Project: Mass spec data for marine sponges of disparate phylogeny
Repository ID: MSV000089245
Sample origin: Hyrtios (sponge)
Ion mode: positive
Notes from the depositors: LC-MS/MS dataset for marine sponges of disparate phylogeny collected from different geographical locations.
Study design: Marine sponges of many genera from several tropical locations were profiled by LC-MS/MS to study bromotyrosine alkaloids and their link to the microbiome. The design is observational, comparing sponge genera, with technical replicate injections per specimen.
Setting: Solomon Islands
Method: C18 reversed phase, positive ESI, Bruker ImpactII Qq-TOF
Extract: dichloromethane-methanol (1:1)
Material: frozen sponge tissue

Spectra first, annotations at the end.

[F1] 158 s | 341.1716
big peaks [over 50%]: 341.1719 [C17H21N6O2+ (precursor)]. mid-size peaks [10 to 50%]: 282.1233 [C16H16N3O2+ loss of CH5N3]. small peaks [up to 10%]: 324.1464 [C17H18N5O2+ loss of NH3] / 283.1264 / 240.0763 [C13H10N3O2+] / 212.0811 [C12H10N3O+] / 185.0706 [C11H9N2O+] / 165.0650 [C8H9N2O2+] / 157.0759 [C10H9N2+] / 155.0602 [C10H7N2+].
[F2] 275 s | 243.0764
big peaks [over 50%]: 243.0760 [C13H11N2O3+ (precursor)] / 183.0550 [C11H7N2O+ loss of C2H4O2]. mid-size peaks [10 to 50%]: 201.0661 [C11H9N2O2+ loss of C2H2O] / 184.0583 / 156.0434 [C10H6NO+ loss of C3H5NO2]. small peaks [up to 10%]: 229.0604 [C12H9N2O3+ loss of CH2] / 211.0502 [C12H7N2O2+ loss of CH4O] / 202.0702 / 155.0599 [C10H7N2+ loss of C3H4O3].
[F3] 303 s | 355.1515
big peaks [over 50%]: 355.1514 [C17H19N6O3+ (precursor)] / 296.1027 [C16H14N3O3+ loss of CH5N3]. mid-size peaks [10 to 50%]: 297.1065 / 268.1085 [C15H14N3O2+ loss of C2H5N3O] / 268.0719 [C14H10N3O3+ loss of C3H9N3]. small peaks [up to 10%]: 269.1096 / 269.0758 / 250.0973 [C15H12N3O+] / 240.1136 / 240.0760 [C13H10N3O2+] / 223.0871 [C14H11N2O+] / 212.1189 / 171.0546 [C10H7N2O+].
[F4] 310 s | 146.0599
big peaks [over 50%]: 118.0647 [C8H8N+ loss of CO] / 91.0541 [C7H7+ loss of C2HNO]. mid-size peaks [10 to 50%]: 146.0598 [C9H8NO+ (precursor)] / 117.0572 [C8H7N+•]. small peaks [up to 10%]: 144.0437 / 119.0683 / 89.0391.
[F5] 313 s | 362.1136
big peaks [over 50%]: 362.1131 [C20H16N3O4+ (precursor)] / 316.1079 [C19H14N3O2+ loss of CH2O2]. mid-size peaks [10 to 50%]: 360.0977 / 317.1114 / 314.0923 [C19H12N3O2+ loss of CH4O2]. small peaks [up to 10%]: 342.0874 / 332.1021 / 318.1171 / 315.0953 / 313.0850 / 297.0904 / 288.0865 / 287.0827 / 231.0761 [C12H11N2O3+] / 204.0659 [C11H10NO3+] / 186.0544 / 185.0706 [C11H9N2O+] / 162.0550 [C9H8NO2+] / 160.0750 / 160.0391 / 158.0597 [C10H8NO+] / 134.0598.
[F6] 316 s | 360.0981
big peaks [over 50%]: 360.0976 [C20H14N3O4+ (precursor)] / 314.0923 [C19H12N3O2+ loss of CH2O2]. mid-size peaks [10 to 50%]: 316.1078 [C19H14N3O2+ loss of CO2] / 315.0959. small peaks [up to 10%]: 342.0873 [C20H12N3O3+ loss of H2O] / 332.1030 / 317.1112 / 313.0849 / 297.0904 / 287.0814 [C18H11N2O2+ loss of C2H3NO2] / 286.0984.
[F7] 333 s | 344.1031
big peaks [over 50%]: 344.1031 [C20H14N3O3+ (precursor)] / 183.0552 [C11H7N2O+]. mid-size peaks [10 to 50%]: 201.0658 [C11H9N2O2+] / 184.0584. small peaks [up to 10%]: 342.1751 / 331.0955 / 300.1135 [C19H14N3O+ loss of CO2] / 298.0974 / 229.0607 / 211.0503 [C12H7N2O2+] / 202.0689 / 156.0442.
[F8] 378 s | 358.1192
big peaks [over 50%]: 358.1186 [C21H16N3O3+ (precursor)] / 298.0975 [C19H12N3O+ loss of C2H4O2]. mid-size peaks [10 to 50%]: 299.1016 / 297.0899 / 271.0864 [C18H11N2O+ loss of C3H5NO2]. small peaks [up to 10%]: 344.1048 / 326.0933 [C20H12N3O2+ loss of CH4O] / 316.1073 / 314.0939 / 281.0950 / 272.0914 / 199.0504 / 171.0561.

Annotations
F1 (341.1716): Likely formula C17H20N6O2 ([M+H]+, ion C17H21N6O2+).
Candidates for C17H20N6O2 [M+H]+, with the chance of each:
  N=C(N)NCCCC1NC(=O)C(=Cc2c[nH]c3ccccc23)NC1=O (in silico) 22%
  something else 78%
F2 (243.0764): Likely formula C13H10N2O3 ([M+H]+, ion C13H11N2O3+).
Candidates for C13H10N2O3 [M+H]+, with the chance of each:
  Begonanline, COC(=O)c1nccc2c1[nH]c1ccc(O)cc12 24%
  methyl 4-oxo-1,5-dihydropyrido[3,2-b]indole-2-carboxylate, COC(=O)c1cc(=O)c2[nH]c3ccccc3c2[nH]1 4%
  4-hydroxy-1-methoxycarbonyl-beta-carboline, COC(=O)c1ncc(O)c2c1[nH]c1ccccc12 4%
  something else 68%
F3 (355.1515): Likely formula C17H18N6O3 ([M+H]+, ion C17H19N6O3+).
F4 (146.0599): The ion is C9H8NO+.
F5 (362.1136): Likely formula C20H15N3O4 ([M+H]+, ion C20H16N3O4+).
Candidates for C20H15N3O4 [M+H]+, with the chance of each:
  O=C(O)C1Cc2c[nH]c3ccc(O)c(c23)C(c2c[nH]c3ccc(O)cc23)=N1 39%
  something else 61%
F6 (360.0981): Likely formula C20H13N3O4 ([M+H]+, ion C20H14N3O4+).
Candidates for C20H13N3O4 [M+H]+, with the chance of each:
  O=C(O)c1c(-c2c[nH]c3cc(O)ccc23)ncc2[nH]c3ccc(O)cc3c12 23%
  hyrtimomine B, O=C(O)C1Cc2c[nH]c3ccc4oc5nc6ccc(O)cc6c-5c(c4c23)N1 21%
  O=C1N=c2ccc(O)cc2=C1c1cc(-c2c[nH]c3ccc(O)cc23)[nH]c1O 7%
  something else 49%
F7 (344.1031): Likely formula C20H13N3O3 ([M+H]+, ion C20H14N3O3+).
Candidates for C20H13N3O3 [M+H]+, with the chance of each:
  Hyrtiosulawesine, O=C(c1c[nH]c2ccc(O)cc12)c1nccc2c1[nH]c1ccc(O)cc12 21%
  Violacein, O=C1N=c2ccccc2=C1c1cc(-c2c[nH]c3ccc(O)cc23)[nH]c1O 3%
  O=C(c1c[nH]c2cc(O)ccc12)c1nccc2c1[nH]c1ccc(O)cc12 (in silico) 3%
  something else 73%
F8 (358.1192): Likely formula C21H15N3O3 ([M+H]+, ion C21H16N3O3+).
